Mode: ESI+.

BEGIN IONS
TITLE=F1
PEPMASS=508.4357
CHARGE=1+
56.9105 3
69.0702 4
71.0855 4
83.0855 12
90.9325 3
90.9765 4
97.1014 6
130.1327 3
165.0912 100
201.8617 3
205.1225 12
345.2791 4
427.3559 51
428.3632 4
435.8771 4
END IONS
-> Ion formula probably C31H58NO4+. Estimated probability 0.62. Elutes at 479 s.
Assigned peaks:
- 69.0702 C5H9+
- 71.0855 C5H11+
- 83.0855 C6H11+
- 97.1014 C7H13+
- 165.0912 C10H13O2+
- 205.1225 C13H17O2+
- 427.3559 C29H47O2+ (loss of C2H11NO2)

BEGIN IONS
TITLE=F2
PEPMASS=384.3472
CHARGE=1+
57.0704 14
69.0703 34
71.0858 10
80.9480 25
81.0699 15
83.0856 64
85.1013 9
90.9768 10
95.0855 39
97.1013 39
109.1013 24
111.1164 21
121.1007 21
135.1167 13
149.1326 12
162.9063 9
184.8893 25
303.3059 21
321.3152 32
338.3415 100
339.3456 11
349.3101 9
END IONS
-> Likely formula C23H45NO3 ([M+H]+, ion C23H46NO3+). Estimated probability 0.92. Elutes at 496 s.
Assigned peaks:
- 57.0704 C4H9+
- 69.0703 C5H9+
- 71.0858 C5H11+
- 81.0699 C6H9+
- 83.0856 C6H11+
- 85.1013 C6H13+
- 95.0855 C7H11+
- 97.1013 C7H13+
- 109.1013 C8H13+
- 111.1164 C8H15+
- 121.1007 C9H13+
- 135.1167 C10H15+
- 149.1326 C11H17+
- 303.3059 C22H39+ (loss of CH7NO3)
- 321.3152 C22H41O+ (loss of CH5NO2)
- 338.3415 C22H44NO+ (loss of CH2O2)
- 349.3101 C23H41O2+ (loss of H2O + NH3)
Ranked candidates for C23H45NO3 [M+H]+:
- 9% 23-amino-23-oxotricosanoic acid, NC(=O)CCCCCCCCCCCCCCCCCCCCCC(=O)O
- 5% 2-amino-8-oxotricosanoic acid, CCCCCCCCCCCCCCCC(=O)CCCCCC(N)C(=O)O
- 86% something else

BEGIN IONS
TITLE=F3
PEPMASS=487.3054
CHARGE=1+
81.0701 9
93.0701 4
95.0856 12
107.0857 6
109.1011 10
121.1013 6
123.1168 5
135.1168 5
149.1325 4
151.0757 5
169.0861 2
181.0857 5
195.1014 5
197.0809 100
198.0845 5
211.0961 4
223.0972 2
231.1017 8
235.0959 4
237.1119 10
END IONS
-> Composition C29H43O6+; not identified further. Estimated probability 1.00. Elutes at 458 s.
Assigned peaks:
- 81.0701 C6H9+
- 95.0856 C7H11+
- 107.0857 C8H11+
- 109.1011 C8H13+
- 121.1013 C9H13+
- 123.1168 C9H15+
- 135.1168 C10H15+
- 151.0757 C9H11O2+
- 181.0857 C10H13O3+
- 195.1014 C11H15O3+
- 197.0809 C10H13O4+
- 231.1017 C14H15O3+
- 237.1119 C13H17O4+

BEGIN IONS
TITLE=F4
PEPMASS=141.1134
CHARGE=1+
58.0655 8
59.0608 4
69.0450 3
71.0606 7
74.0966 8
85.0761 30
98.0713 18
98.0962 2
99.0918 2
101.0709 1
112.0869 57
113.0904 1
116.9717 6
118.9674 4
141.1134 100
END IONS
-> Likely formula C6H12N4 ([M+H]+, ion C6H13N4+). Estimated probability 0.71. Elutes at 555 s.
Assigned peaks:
- 58.0655 C3H8N+ (loss of C3H5N3)
- 59.0608 C2H7N2+ (loss of C4H6N2)
- 69.0450 C3H5N2+ (loss of C3H8N2)
- 71.0606 C3H7N2+ (loss of C3H6N2)
- 74.0966 C4H12N+ (loss of C2HN3)
- 85.0761 C4H9N2+ (loss of C2H4N2)
- 98.0713 C4H8N3+ (loss of C2H5N)
- 99.0918 C5H11N2+ (loss of CH2N2)
- 112.0869 C5H10N3+ (loss of CH3N)
- 141.1134 C6H13N4+ precursor
Ranked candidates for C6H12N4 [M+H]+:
- 30% Methenamine, C1N2CN3CN1CN(C2)C3
- 17% 1,3,5,7-tetrazatricyclo[5.1.1.13,5]decane, C1N2CN1CN1CN(C1)C2
- 6% 1,3,6,8-tetrazatricyclo[4.3.1.03,8]decane, C1CN2CN3CN1CN2C3
- 4% 2-imidazolidin-2-ylideneimidazolidine, C1CNC(=C2NCCN2)N1
- 43% something else

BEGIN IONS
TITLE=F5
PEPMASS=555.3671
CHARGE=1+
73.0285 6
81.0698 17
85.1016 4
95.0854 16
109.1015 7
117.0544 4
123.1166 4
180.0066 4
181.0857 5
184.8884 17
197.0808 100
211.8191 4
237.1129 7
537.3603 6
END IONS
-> Ion formula probably C34H51O6+. Estimated probability 0.66. Elutes at 510 s.
Assigned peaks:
- 73.0285 C3H5O2+
- 81.0698 C6H9+
- 95.0854 C7H11+
- 109.1015 C8H13+
- 117.0544 C5H9O3+
- 123.1166 C9H15+
- 181.0857 C10H13O3+
- 197.0808 C10H13O4+
- 237.1129 C13H17O4+

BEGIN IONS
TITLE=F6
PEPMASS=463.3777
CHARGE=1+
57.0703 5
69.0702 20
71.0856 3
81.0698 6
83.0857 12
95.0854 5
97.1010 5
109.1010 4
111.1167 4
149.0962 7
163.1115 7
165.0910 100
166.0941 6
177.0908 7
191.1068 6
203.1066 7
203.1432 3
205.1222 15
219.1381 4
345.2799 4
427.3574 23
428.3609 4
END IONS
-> Composition C29H51O4+; not identified further. Likely class: Prenol lipids. Estimated probability 1.00. Elutes at 479 s.
Assigned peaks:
- 57.0703 C4H9+
- 69.0702 C5H9+
- 81.0698 C6H9+
- 83.0857 C6H11+
- 95.0854 C7H11+
- 97.1010 C7H13+
- 111.1167 C8H15+
- 149.0962 C10H13O+
- 163.1115 C11H15O+
- 165.0910 C10H13O2+
- 177.0908 C11H13O2+
- 191.1068 C12H15O2+
- 203.1066 C13H15O2+
- 205.1222 C13H17O2+
- 219.1381 C14H19O2+
- 427.3574 C29H47O2+ (loss of 2 H2O)

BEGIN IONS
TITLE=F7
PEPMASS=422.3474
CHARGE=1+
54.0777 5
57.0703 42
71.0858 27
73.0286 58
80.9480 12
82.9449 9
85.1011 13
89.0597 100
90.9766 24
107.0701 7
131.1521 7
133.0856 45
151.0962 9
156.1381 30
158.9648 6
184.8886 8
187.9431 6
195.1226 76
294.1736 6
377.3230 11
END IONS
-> Composition C22H48NO6+; not identified further. Likely class: Carboxylic acids and derivatives. Estimated probability 0.96. Elutes at 482 s.
Assigned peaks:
- 57.0703 C4H9+
- 71.0858 C5H11+
- 73.0286 C3H5O2+
- 85.1011 C6H13+
- 107.0701 C4H11O3+
- 151.0962 C6H15O4+
- 156.1381 C9H18NO+
- 195.1226 C8H19O5+

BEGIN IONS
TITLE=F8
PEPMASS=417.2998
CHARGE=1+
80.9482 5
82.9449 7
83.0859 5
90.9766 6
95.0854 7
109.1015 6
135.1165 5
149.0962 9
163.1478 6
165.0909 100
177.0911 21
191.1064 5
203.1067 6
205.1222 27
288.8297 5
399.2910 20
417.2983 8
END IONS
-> Composition C26H41O4+; not identified further. Likely class: Prenol lipids. Estimated probability 1.00. Elutes at 417 s.
Assigned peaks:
- 83.0859 C6H11+
- 95.0854 C7H11+
- 109.1015 C8H13+
- 135.1165 C10H15+
- 149.0962 C10H13O+
- 163.1478 C12H19+
- 165.0909 C10H13O2+
- 177.0911 C11H13O2+
- 191.1064 C12H15O2+
- 203.1067 C13H15O2+
- 205.1222 C13H17O2+
- 399.2910 C26H39O3+ (loss of H2O)
- 417.2983 C26H41O4+ precursor

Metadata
Organism or sample type: Mus musculus
Mass spectrometer: Q Exactive
Preparation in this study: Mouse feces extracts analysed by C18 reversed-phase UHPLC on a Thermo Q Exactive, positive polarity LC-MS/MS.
This injection: genotype: Fpr1 knockout; medium: high-fat diet; material: feces
Study: SEED - Fpr1
